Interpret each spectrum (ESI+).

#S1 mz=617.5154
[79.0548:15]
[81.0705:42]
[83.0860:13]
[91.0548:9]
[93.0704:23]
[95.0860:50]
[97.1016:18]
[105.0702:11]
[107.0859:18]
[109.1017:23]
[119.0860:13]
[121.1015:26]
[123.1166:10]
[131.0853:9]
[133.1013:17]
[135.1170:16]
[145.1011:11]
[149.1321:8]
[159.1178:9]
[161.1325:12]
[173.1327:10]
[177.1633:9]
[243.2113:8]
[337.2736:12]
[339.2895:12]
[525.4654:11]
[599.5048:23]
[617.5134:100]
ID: Ion formula probably C39H69O5+. (p = 0.70). Elutes at 423 s.
Assigned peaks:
  617.5134: C39H69O5+ (precursor)
  599.5048: C39H67O4+ (loss of H2O)
  525.4654: C36H61O2+ (loss of C3H8O3)
  339.2895: C21H39O3+
  337.2736: C21H37O3+
  243.2113: C18H27+
  177.1633: C13H21+
  173.1327: C13H17+
  161.1325: C12H17+
  159.1178: C12H15+
  149.1321: C11H17+
  145.1011: C11H13+
  135.1170: C10H15+
  133.1013: C10H13+
  131.0853: C10H11+
  123.1166: C9H15+
  121.1015: C9H13+
  119.0860: C9H11+
  109.1017: C8H13+
  107.0859: C8H11+
  105.0702: C8H9+
  97.1016: C7H13+
  95.0860: C7H11+
  93.0704: C7H9+
  91.0548: C7H7+
  83.0860: C6H11+
  81.0705: C6H9+
  79.0548: C6H7+

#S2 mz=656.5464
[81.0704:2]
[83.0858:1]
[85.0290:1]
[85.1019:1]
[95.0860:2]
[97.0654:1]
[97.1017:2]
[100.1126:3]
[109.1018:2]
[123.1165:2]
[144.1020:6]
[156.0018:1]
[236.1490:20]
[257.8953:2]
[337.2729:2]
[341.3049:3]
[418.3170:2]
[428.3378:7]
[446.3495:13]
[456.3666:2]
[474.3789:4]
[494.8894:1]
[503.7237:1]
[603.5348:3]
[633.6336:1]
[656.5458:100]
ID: DGTS 28:0, C38H73NO7, [M+H]+; DGTS or DGTA betaine lipid by its class-specific fragments. Sum composition; the individual chains are not resolved. Elutes at 407 s.
Assigned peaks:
  656.5458: C38H74NO7+ (precursor)
  474.3789: C26H52NO6+
  446.3495: C24H48NO6+
  428.3378: C24H46NO5+
  418.3170: C22H44NO6+
  341.3049: C21H41O3+
  337.2729: C21H37O3+
  236.1490: C10H22NO5+
  144.1020: C7H14NO2+
  123.1165: C9H15+
  109.1018: C8H13+
  100.1126: C6H14N+
  97.1017: C7H13+
  97.0654: C6H9O+
  95.0860: C7H11+
  85.1019: C6H13+
  85.0290: C4H5O2+
  83.0858: C6H11+
  81.0704: C6H9+

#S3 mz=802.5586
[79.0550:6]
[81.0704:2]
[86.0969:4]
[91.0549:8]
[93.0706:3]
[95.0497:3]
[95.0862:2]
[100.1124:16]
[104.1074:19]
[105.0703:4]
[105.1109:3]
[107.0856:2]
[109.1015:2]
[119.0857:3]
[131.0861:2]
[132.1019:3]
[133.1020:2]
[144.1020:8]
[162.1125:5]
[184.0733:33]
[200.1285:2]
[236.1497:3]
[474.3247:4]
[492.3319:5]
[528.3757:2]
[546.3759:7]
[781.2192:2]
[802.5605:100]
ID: DGTS or DGTA betaine lipid; DGTS 40:11; C50H75NO7; [M+H]+. Only the total of carbons and double bonds is known. Elutes at 404 s.
Assigned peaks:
  802.5605: C50H76NO7+ (precursor)
  546.3759: C36H50O4+•
  492.3319: C28H46NO6+
  474.3247: C28H44NO5+
  236.1497: C10H22NO5+
  200.1285: C10H18NO3+
  162.1125: C7H16NO3+
  144.1020: C7H14NO2+
  133.1020: C10H13+
  132.1019: C6H14NO2+
  131.0861: C10H11+
  119.0857: C9H11+
  109.1015: C8H13+
  107.0856: C8H11+
  105.0703: C8H9+
  100.1124: C6H14N+
  95.0862: C7H11+
  95.0497: C6H7O+
  93.0706: C7H9+
  91.0549: C7H7+
  81.0704: C6H9+
  79.0550: C6H7+

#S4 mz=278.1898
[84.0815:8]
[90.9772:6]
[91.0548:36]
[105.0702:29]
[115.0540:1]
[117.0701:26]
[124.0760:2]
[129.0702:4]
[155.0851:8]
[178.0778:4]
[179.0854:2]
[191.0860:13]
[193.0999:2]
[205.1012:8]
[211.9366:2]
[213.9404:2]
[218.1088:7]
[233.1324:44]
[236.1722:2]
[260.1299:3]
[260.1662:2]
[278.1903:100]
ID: Composition C20H24N+; not identified further. Likely class: Dibenzocycloheptenes. (p = 1.00). Elutes at 485 s.
Assigned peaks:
  278.1903: C20H24N+ (precursor)
  233.1324: C18H17+ (loss of C2H7N)
  218.1088: C17H14+•
  205.1012: C16H13+ (loss of C4H11N)
  191.0860: C15H11+ (loss of C5H13N)
  179.0854: C14H11+ (loss of C6H13N)
  155.0851: C12H11+
  129.0702: C10H9+
  117.0701: C9H9+
  105.0702: C8H9+
  91.0548: C7H7+
  84.0815: C5H10N+

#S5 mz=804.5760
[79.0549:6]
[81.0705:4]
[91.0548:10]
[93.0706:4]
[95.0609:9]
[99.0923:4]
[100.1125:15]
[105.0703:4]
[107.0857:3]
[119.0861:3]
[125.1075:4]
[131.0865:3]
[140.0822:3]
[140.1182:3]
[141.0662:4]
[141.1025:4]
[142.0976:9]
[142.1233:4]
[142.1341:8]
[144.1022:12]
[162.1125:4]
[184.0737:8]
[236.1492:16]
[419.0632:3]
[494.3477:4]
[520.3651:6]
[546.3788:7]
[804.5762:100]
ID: DGTS 40:10, C50H77NO7, [M+H]+; DGTS or DGTA betaine lipid by its class-specific fragments. Elutes at 450 s.
Assigned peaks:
  804.5762: C50H78NO7+ (precursor)
  546.3788: C32H52NO6+
  520.3651: C30H50NO6+
  494.3477: C28H48NO6+
  236.1492: C10H22NO5+
  162.1125: C7H16NO3+
  144.1022: C7H14NO2+
  142.1233: C8H16NO+
  131.0865: C10H11+
  119.0861: C9H11+
  107.0857: C8H11+
  105.0703: C8H9+
  100.1125: C6H14N+
  93.0706: C7H9+
  91.0548: C7H7+
  81.0705: C6H9+
  79.0549: C6H7+

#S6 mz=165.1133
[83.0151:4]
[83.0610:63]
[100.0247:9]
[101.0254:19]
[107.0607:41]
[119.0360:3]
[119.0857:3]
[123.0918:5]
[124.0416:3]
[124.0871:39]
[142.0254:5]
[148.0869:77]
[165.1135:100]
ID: Composition C8H13N4+; not identified further. (p = 1.00). Elutes at 484 s.
Assigned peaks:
  165.1135: C8H13N4+ (precursor)
  148.0869: C8H10N3+ (loss of NH3)
  124.0871: C6H10N3+ (loss of C2H3N)
  123.0918: C7H11N2+ (loss of CH2N2)
  107.0607: C6H7N2+ (loss of C2H6N2)
  83.0610: C4H7N2+ (loss of C4H6N2)

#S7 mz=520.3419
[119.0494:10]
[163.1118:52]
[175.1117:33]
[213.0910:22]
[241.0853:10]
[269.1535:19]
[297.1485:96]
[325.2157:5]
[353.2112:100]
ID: C33H46NO4+; most likely C33H42O4 as [M+NH4]+. No structure assigned. (p = 0.95). Elutes at 377 s.
Assigned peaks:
  353.2112: C23H29O3+
  325.2157: C22H29O2+
  297.1485: C19H21O3+
  269.1535: C18H21O2+
  241.0853: C15H13O3+
  213.0910: C14H13O2+
  175.1117: C12H15O+
  163.1118: C11H15O+
  119.0494: C8H7O+

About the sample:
MS platform: Q Exactive
Study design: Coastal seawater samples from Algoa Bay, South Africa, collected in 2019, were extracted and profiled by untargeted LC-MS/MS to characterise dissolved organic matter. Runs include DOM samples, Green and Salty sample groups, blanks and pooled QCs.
Run type: blank
Title: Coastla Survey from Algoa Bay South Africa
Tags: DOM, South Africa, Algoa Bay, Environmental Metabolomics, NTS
